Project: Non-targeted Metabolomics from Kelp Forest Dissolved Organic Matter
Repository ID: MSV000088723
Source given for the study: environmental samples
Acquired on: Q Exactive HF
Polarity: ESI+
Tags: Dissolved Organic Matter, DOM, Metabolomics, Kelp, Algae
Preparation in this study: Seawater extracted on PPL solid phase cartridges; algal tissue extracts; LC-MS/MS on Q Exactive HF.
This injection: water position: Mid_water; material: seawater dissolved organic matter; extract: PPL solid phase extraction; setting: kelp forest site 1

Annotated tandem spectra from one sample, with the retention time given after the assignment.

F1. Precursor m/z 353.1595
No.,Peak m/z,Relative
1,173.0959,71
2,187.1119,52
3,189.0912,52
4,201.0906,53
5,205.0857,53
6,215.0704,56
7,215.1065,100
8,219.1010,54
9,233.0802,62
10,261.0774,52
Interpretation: The ion is C18H25O7+. Another ion of the same compound would help confirm this. Estimated probability 0.97. Elutes at 5.5 min.
Peaks:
  219.1010: C13H15O3+
  215.1065: C14H15O2+
  205.0857: C12H13O3+
  201.0906: C13H13O2+
  189.0912: C12H13O2+
  187.1119: C13H15O+
  173.0959: C12H13O+

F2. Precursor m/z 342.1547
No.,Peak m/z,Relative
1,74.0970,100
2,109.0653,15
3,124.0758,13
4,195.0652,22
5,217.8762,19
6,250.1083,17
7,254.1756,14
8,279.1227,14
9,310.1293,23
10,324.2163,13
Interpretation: The ion is C16H24NO7+. Estimated probability 0.98. Elutes at 4.3 min.
Peaks:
  310.1293: C15H20NO6+ loss of CH4O
  279.1227: C15H19O5+ loss of CH5NO2
  254.1756: C14H24NO3+ loss of C2O4
  250.1083: C13H16NO4+ loss of C3H8O3
  195.0652: C10H11O4+
  109.0653: C7H9O+

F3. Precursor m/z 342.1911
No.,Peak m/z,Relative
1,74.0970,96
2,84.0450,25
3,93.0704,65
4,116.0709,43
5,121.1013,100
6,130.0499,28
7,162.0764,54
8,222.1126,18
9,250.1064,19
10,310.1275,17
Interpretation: The ion is C17H28NO6+. Estimated probability 0.91. Elutes at 4.4 min.
Peaks:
  222.1126: C12H16NO3+
  162.0764: C6H12NO4+
  130.0499: C5H8NO3+
  121.1013: C9H13+
  116.0709: C5H10NO2+
  93.0704: C7H9+
  84.0450: C4H6NO+
  74.0970: C4H12N+

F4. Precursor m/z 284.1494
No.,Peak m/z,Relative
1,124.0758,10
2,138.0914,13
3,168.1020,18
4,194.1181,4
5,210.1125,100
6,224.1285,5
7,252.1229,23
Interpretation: Likely formula C14H21NO5 ([M+H]+, ion C14H22NO5+). Estimated probability 0.86. Elutes at 5.4 min.
Peaks:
  252.1229: C13H18NO4+ loss of CH4O
  224.1285: C12H18NO3+ loss of C2H4O2
  210.1125: C11H16NO3+ loss of C3H6O2
  194.1181: C11H16NO2+ loss of C3H6O3
  168.1020: C9H14NO2+
  138.0914: C8H12NO+
  124.0758: C7H10NO+

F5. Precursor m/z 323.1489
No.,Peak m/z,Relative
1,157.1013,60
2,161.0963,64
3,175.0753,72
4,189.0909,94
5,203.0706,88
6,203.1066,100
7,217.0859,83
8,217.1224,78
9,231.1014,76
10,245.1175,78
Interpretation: Likely formula C17H22O6 ([M+H]+, ion C17H23O6+). Estimated probability 0.91. Elutes at 5.3 min.
Peaks:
  245.1175: C15H17O3+ loss of C2H6O3
  231.1014: C14H15O3+ loss of C3H8O3
  217.1224: C14H17O2+
  217.0859: C13H13O3+
  203.1066: C13H15O2+
  203.0706: C12H11O3+
  189.0909: C12H13O2+
  175.0753: C11H11O2+
  161.0963: C11H13O+
  157.1013: C12H13+

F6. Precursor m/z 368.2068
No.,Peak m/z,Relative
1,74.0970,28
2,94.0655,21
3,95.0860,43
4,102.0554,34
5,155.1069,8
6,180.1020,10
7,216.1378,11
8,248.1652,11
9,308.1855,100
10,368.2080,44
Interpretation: Likely formula C19H29NO6 ([M+H]+, ion C19H30NO6+). Estimated probability 0.91. Elutes at 4.3 min.
Peaks:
  368.2080: precursor
  308.1855: C17H26NO4+ loss of C2H4O2
  248.1652: C15H22NO2+
  216.1378: C14H18NO+
  180.1020: C10H14NO2+
  155.1069: C9H15O2+
  102.0554: C4H8NO2+
  95.0860: C7H11+
  94.0655: C6H8N+
  74.0970: C4H12N+

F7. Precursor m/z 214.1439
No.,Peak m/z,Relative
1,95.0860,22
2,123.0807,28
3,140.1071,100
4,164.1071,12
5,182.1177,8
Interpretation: The ion is C11H20NO3+. Estimated probability 1.00. Elutes at 4.8 min.
Peaks:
  182.1177: C10H16NO2+ loss of CH4O
  164.1071: C10H14NO+ loss of CH6O2
  140.1071: C8H14NO+ loss of C3H6O2
  123.0807: C8H11O+ loss of C3H9NO2
  95.0860: C7H11+

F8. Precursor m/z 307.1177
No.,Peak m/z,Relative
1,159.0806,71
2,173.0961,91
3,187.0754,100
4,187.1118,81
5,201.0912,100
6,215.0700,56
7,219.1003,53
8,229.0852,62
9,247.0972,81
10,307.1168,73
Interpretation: The ion is C16H19O6+. Estimated probability 0.99. Elutes at 5.2 min.
Peaks:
  307.1168: precursor
  247.0972: C14H15O4+ loss of C2H4O2
  215.0700: C13H11O3+ loss of C3H8O3
  201.0912: C13H13O2+
  187.1118: C13H15O+
  187.0754: C12H11O2+
  173.0961: C12H13O+
  159.0806: C11H11O+

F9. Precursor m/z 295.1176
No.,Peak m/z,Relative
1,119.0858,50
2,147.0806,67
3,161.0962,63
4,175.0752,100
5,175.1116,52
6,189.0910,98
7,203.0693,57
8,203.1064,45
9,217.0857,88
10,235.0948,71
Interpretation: Likely formula C15H18O6 ([M+H]+, ion C15H19O6+). Estimated probability 0.84. Elutes at 4.5 min.
Peaks:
  217.0857: C13H13O3+ loss of C2H6O3
  203.1064: C13H15O2+ loss of C2H4O4
  189.0910: C12H13O2+
  175.1116: C12H15O+
  175.0752: C11H11O2+
  161.0962: C11H13O+
  147.0806: C10H11O+
  119.0858: C9H11+

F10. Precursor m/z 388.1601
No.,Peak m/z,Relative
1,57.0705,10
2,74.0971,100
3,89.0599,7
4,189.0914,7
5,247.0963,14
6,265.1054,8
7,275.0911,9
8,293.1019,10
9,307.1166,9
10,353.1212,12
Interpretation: The ion is C17H26NO9+. Estimated probability 1.00. Elutes at 4.3 min.
Peaks:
  293.1019: C15H17O6+ loss of C2H9NO3
  275.0911: C15H15O5+
  247.0963: C14H15O4+
  189.0914: C12H13O2+
  89.0599: C4H9O2+
  57.0705: C4H9+

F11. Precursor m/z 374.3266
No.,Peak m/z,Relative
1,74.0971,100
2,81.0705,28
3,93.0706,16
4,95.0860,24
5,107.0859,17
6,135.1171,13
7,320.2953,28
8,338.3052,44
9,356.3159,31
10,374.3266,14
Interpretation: Likely formula C21H43NO4 ([M+H]+, ion C21H44NO4+). Estimated probability 0.95. Elutes at 4.7 min.
Peaks:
  374.3266: precursor
  356.3159: C21H42NO3+ loss of H2O
  338.3052: C21H40NO2+ loss of 2 H2O
  320.2953: C21H38NO+ loss of 3 H2O
  135.1171: C10H15+
  107.0859: C8H11+
  95.0860: C7H11+
  93.0706: C7H9+
  81.0705: C6H9+
  74.0971: C4H12N+

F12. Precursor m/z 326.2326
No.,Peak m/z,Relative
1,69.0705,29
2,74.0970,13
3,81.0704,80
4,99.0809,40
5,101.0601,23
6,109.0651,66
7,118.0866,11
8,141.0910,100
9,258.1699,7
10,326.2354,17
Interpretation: The ion is C18H32NO4+. Estimated probability 0.99. Elutes at 4.5 min.
Peaks:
  326.2354: precursor
  258.1699: C13H24NO4+ loss of C5H8
  141.0910: C8H13O2+
  118.0866: C5H12NO2+
  109.0651: C7H9O+
  101.0601: C5H9O2+
  99.0809: C6H11O+
  81.0704: C6H9+
  74.0970: C4H12N+
  69.0705: C5H9+

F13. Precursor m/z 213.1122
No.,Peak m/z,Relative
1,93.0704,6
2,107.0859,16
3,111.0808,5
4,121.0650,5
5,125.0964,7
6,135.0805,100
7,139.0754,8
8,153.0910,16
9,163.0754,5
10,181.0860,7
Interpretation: The ion is C11H17O4+. Estimated probability 1.00. Elutes at 5.6 min.
Peaks:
  181.0860: C10H13O3+ loss of CH4O
  163.0754: C10H11O2+ loss of CH6O2
  153.0910: C9H13O2+ loss of C2H4O2
  139.0754: C8H11O2+ loss of C3H6O2
  135.0805: C9H11O+ loss of C2H6O3
  125.0964: C8H13O+ loss of C3H4O3
  121.0650: C8H9O+ loss of C3H8O3
  111.0808: C7H11O+
  107.0859: C8H11+
  93.0704: C7H9+

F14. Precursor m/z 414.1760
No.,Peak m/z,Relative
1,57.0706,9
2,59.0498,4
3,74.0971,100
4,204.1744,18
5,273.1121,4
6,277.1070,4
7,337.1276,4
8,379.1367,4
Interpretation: The ion is C19H28NO9+. Estimated probability 0.98. Elutes at 4.9 min.
Peaks:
  277.1070: C15H17O5+
  273.1121: C16H17O4+
  204.1744: C14H22N+
  59.0498: C3H7O+
  57.0706: C4H9+

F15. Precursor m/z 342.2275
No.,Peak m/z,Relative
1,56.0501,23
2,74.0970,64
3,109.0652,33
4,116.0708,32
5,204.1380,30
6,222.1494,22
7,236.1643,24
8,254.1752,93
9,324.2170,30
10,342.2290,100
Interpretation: Likely formula C18H31NO5 ([M+H]+, ion C18H32NO5+). Estimated probability 0.82. Elutes at 4.3 min.
Peaks:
  342.2290: precursor
  324.2170: C18H30NO4+ loss of H2O
  254.1752: C14H24NO3+ loss of C4H8O2
  236.1643: C14H22NO2+
  222.1494: C13H20NO2+
  116.0708: C5H10NO2+
  109.0652: C7H9O+
  74.0970: C4H12N+
  56.0501: C3H6N+

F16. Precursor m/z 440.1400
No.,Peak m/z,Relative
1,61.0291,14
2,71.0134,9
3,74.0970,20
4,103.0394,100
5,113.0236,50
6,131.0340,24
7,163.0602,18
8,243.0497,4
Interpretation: The ion is C16H26NO13+. Estimated probability 0.97. Elutes at 5.1 min.
Peaks:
  243.0497: C10H11O7+
  163.0602: C6H11O5+
  131.0340: C5H7O4+
  113.0236: C5H5O3+
  103.0394: C4H7O3+
  71.0134: C3H3O2+
  61.0291: C2H5O2+

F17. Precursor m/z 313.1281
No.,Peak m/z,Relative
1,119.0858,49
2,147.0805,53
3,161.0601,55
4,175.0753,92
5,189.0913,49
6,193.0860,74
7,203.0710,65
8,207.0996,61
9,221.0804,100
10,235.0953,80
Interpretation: Likely formula C15H20O7 ([M+H]+, ion C15H21O7+). Estimated probability 0.94. Elutes at 4.9 min.
Peaks:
  221.0804: C12H13O4+ loss of C3H8O3
  203.0710: C12H11O3+
  193.0860: C11H13O3+
  189.0913: C12H13O2+
  175.0753: C11H11O2+
  161.0601: C10H9O2+
  147.0805: C10H11O+
  119.0858: C9H11+

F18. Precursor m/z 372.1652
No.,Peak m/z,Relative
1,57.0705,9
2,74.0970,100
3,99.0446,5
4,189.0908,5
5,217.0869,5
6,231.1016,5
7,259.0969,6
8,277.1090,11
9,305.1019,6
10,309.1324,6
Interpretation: The ion is C17H26NO8+. Estimated probability 0.95. Elutes at 5.1 min.
Peaks:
  305.1019: C16H17O6+ loss of CH9NO2
  259.0969: C15H15O4+
  231.1016: C14H15O3+
  189.0908: C12H13O2+
  99.0446: C5H7O2+
  57.0705: C4H9+

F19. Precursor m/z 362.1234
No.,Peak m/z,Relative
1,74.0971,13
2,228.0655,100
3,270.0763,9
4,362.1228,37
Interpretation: Likely formula C18H19NO7 ([M+H]+, ion C18H20NO7+). Estimated probability 0.91. Elutes at 5.4 min.
Peaks:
  362.1228: precursor
  270.0763: C15H12NO4+ loss of C3H8O3
  228.0655: C13H10NO3+
  74.0971: C4H12N+

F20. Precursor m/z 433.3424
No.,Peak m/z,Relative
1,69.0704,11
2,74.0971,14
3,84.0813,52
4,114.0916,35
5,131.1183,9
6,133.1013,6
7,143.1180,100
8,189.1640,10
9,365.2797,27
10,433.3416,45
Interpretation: The ion is C26H45N2O3+. Estimated probability 0.97. Elutes at 5.0 min.
Peaks:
  433.3416: precursor
  365.2797: C21H37N2O3+ loss of C5H8
  189.1640: C14H21+
  143.1180: C7H15N2O+
  133.1013: C10H13+
  131.1183: C6H15N2O+
  114.0916: C6H12NO+
  84.0813: C5H10N+
  74.0971: C4H12N+
  69.0704: C5H9+

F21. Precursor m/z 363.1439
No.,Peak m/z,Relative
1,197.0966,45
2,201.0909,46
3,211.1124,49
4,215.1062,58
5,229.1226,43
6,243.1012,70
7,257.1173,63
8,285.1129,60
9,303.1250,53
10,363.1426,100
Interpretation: Likely formula C19H22O7 ([M+H]+, ion C19H23O7+). Estimated probability 0.95. Elutes at 5.2 min.
Peaks:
  363.1426: precursor
  285.1129: C17H17O4+ loss of C2H6O3
  257.1173: C16H17O3+
  243.1012: C15H15O3+
  229.1226: C15H17O2+
  215.1062: C14H15O2+
  211.1124: C15H15O+
  201.0909: C13H13O2+
  197.0966: C14H13O+
Chance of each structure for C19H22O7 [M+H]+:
  Nagilactone C, CC(C)c1oc(=O)cc2c1C(O)C1OC(=O)C3(C)C(O)C4OC4C2(C)C13: 0.09
  COC(=O)CC1OC(=O)C=C2C3(C)CCCC4(C)C(=O)OC(C43)C3OC213: 0.03
  none of these: 0.88

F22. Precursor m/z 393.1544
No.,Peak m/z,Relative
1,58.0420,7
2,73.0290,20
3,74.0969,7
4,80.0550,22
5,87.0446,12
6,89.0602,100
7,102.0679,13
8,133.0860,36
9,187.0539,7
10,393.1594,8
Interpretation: Likely formula C20H24O8 ([M+H]+, ion C20H25O8+). Estimated probability 0.87. Elutes at 4.4 min.
Peaks:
  393.1594: precursor
  133.0860: C6H13O3+
  89.0602: C4H9O2+
  87.0446: C4H7O2+
  73.0290: C3H5O2+

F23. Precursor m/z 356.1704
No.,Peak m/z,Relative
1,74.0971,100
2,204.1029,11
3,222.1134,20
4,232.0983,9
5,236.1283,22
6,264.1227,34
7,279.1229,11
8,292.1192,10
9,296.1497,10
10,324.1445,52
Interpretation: The ion is C17H26NO7+. Estimated probability 0.98. Elutes at 5.5 min.
Peaks:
  324.1445: C16H22NO6+ loss of CH4O
  296.1497: C15H22NO5+ loss of C2H4O2
  292.1192: C15H18NO5+ loss of C2H8O2
  279.1229: C15H19O5+ loss of C2H7NO2
  264.1227: C14H18NO4+ loss of C3H8O3
  236.1283: C13H18NO3+
  222.1134: C12H16NO3+
  204.1029: C12H14NO2+

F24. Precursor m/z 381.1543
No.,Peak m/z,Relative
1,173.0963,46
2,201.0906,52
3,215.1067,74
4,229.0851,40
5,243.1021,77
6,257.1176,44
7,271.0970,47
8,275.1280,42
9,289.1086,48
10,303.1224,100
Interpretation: Likely formula C19H24O8 ([M+H]+, ion C19H25O8+). Estimated probability 0.92. Elutes at 5.9 min.
Peaks:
  303.1224: C17H19O5+ loss of C2H6O3
  275.1280: C16H19O4+
  271.0970: C16H15O4+
  257.1176: C16H17O3+
  243.1021: C15H15O3+
  215.1067: C14H15O2+
  201.0906: C13H13O2+
  173.0963: C12H13O+

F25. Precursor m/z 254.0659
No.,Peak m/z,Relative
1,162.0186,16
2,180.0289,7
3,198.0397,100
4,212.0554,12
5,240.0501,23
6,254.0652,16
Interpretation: Likely formula C11H11NO6 ([M+H]+, ion C11H12NO6+). Estimated probability 0.96. Elutes at 5.4 min.
Peaks:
  254.0652: precursor
  240.0501: C10H10NO6+ loss of CH2
  212.0554: C9H10NO5+ loss of C2H2O
  198.0397: C8H8NO5+ loss of C3H4O
  180.0289: C8H6NO4+ loss of C3H6O2
Chance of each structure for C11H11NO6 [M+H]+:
  trimethyl pyridine-2,4,6-tricarboxylate, COC(=O)c1cc(C(=O)OC)nc(C(=O)OC)c1: 0.42
  2-[2,6-bis(methoxycarbonyl)-4-pyridinyl]acetic acid, COC(=O)c1cc(CC(=O)O)cc(C(=O)OC)n1: 0.04
  dimethyl 4-acetyloxypyridine-2,6-dicarboxylate, COC(=O)c1cc(OC(C)=O)cc(C(=O)OC)n1: 0.04
  none of these: 0.50

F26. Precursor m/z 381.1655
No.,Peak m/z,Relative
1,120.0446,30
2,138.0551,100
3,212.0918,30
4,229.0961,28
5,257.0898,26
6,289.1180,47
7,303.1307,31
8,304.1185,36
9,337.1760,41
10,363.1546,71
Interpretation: Likely formula C18H24N2O7 ([M+H]+, ion C18H25N2O7+). Estimated probability 0.89. Elutes at 4.2 min.
Peaks:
  363.1546: C18H23N2O6+ loss of H2O
  337.1760: C17H25N2O5+ loss of CO2
  304.1185: C16H18NO5+ loss of C2H7NO2
  289.1180: C15H17N2O4+ loss of C3H8O3
  257.0898: C11H15NO6+•
  212.0918: C10H14NO4+
  138.0551: C7H8NO2+
  120.0446: C7H6NO+

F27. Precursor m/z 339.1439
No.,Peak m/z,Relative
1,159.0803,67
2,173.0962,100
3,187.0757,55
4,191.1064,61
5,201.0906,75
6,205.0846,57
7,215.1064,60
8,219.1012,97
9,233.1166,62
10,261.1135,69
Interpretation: Likely formula C17H22O7 ([M+H]+, ion C17H23O7+). Estimated probability 0.93. Elutes at 4.9 min.
Peaks:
  261.1135: C15H17O4+ loss of C2H6O3
  233.1166: C14H17O3+
  219.1012: C13H15O3+
  215.1064: C14H15O2+
  201.0906: C13H13O2+
  191.1064: C12H15O2+
  187.0757: C12H11O2+
  173.0962: C12H13O+
  159.0803: C11H11O+

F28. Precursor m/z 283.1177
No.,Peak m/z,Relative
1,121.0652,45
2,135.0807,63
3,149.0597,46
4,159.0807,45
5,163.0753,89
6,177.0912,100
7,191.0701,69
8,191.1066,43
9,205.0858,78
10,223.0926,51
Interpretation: Likely formula C14H18O6 ([M+H]+, ion C14H19O6+). Estimated probability 0.94. Elutes at 4.6 min.
Peaks:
  205.0858: C12H13O3+ loss of C2H6O3
  191.1066: C12H15O2+ loss of C2H4O4
  191.0701: C11H11O3+ loss of C3H8O3
  177.0912: C11H13O2+
  163.0753: C10H11O2+
  159.0807: C11H11O+
  149.0597: C9H9O2+
  135.0807: C9H11O+
  121.0652: C8H9O+
Chance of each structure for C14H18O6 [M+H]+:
  CC1CCC2C(=O)C(=O)OC3OC4(C)CCC1C32OO4: 0.37
  CC1C(=O)OC2OC3(C)CCC4CC(=O)CC1C42OO3: 0.05
  none of these: 0.58

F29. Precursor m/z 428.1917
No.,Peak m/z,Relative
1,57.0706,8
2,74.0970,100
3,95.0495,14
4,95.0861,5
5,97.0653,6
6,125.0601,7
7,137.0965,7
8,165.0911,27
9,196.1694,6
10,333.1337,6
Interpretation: The ion is C20H30NO9+. Estimated probability 1.00. Elutes at 5.8 min.
Peaks:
  333.1337: C18H21O6+ loss of C2H9NO3
  196.1694: C12H22NO+
  165.0911: C10H13O2+
  137.0965: C9H13O+
  125.0601: C7H9O2+
  97.0653: C6H9O+
  95.0861: C7H11+
  95.0495: C6H7O+
  57.0706: C4H9+

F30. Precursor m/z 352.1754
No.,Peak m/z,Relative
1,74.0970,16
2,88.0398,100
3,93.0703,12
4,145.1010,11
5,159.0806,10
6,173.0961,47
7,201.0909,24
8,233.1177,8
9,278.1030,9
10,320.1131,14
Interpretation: The ion is C18H26NO6+. Estimated probability 0.99. Elutes at 4.5 min.
Peaks:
  278.1030: C14H16NO5+ loss of C4H10O
  233.1177: C14H17O3+
  201.0909: C13H13O2+
  173.0961: C12H13O+
  159.0806: C11H11O+
  145.1010: C11H13+
  93.0703: C7H9+
  88.0398: C3H6NO2+
  74.0970: C4H12N+

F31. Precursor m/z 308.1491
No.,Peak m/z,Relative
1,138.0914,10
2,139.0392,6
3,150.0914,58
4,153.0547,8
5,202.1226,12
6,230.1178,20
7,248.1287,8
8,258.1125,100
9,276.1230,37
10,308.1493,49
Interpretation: Likely formula C16H21NO5 ([M+H]+, ion C16H22NO5+). Estimated probability 0.91. Elutes at 5.0 min.
Peaks:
  308.1493: precursor
  276.1230: C15H18NO4+ loss of CH4O
  258.1125: C15H16NO3+ loss of CH6O2
  248.1287: C14H18NO3+ loss of C2H4O2
  230.1178: C14H16NO2+ loss of C2H6O3
  202.1226: C13H16NO+
  153.0547: C8H9O3+
  150.0914: C9H12NO+
  139.0392: C7H7O3+
  138.0914: C8H12NO+

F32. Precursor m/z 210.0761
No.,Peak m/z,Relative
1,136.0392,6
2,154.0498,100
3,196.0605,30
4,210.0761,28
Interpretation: The ion is C10H12NO4+. Estimated probability 1.00. Elutes at 4.9 min.
Peaks:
  210.0761: precursor
  196.0605: C9H10NO4+ loss of CH2
  154.0498: C7H8NO3+ loss of C3H4O
  136.0392: C7H6NO2+ loss of C3H6O2

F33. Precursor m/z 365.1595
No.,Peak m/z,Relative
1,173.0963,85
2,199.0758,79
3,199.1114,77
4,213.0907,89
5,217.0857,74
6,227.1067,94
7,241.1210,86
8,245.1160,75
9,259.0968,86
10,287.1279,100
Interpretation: Likely formula C19H24O7 ([M+H]+, ion C19H25O7+). Estimated probability 0.93. Elutes at 4.9 min.
Peaks:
  287.1279: C17H19O4+ loss of C2H6O3
  259.0968: C15H15O4+
  227.1067: C15H15O2+
  217.0857: C13H13O3+
  213.0907: C14H13O2+
  199.1114: C14H15O+
  199.0758: C13H11O2+
  173.0963: C12H13O+

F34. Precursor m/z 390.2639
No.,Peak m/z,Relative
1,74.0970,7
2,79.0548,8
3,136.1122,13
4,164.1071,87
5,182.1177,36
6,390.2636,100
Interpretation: The ion is C23H36NO4+. Estimated probability 0.98. Elutes at 5.3 min.
Peaks:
  390.2636: precursor
  182.1177: C10H16NO2+
  164.1071: C10H14NO+
  136.1122: C9H14N+
  79.0548: C6H7+
  74.0970: C4H12N+

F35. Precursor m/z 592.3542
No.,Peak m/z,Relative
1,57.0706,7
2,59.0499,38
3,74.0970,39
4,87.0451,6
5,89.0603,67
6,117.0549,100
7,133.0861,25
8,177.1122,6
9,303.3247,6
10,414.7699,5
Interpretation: The ion is C25H54NO14+. Estimated probability 1.00. Elutes at 4.4 min.
Peaks:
  177.1122: C8H17O4+
  133.0861: C6H13O3+
  117.0549: C5H9O3+
  89.0603: C4H9O2+
  87.0451: C4H7O2+
  59.0499: C3H7O+
  57.0706: C4H9+
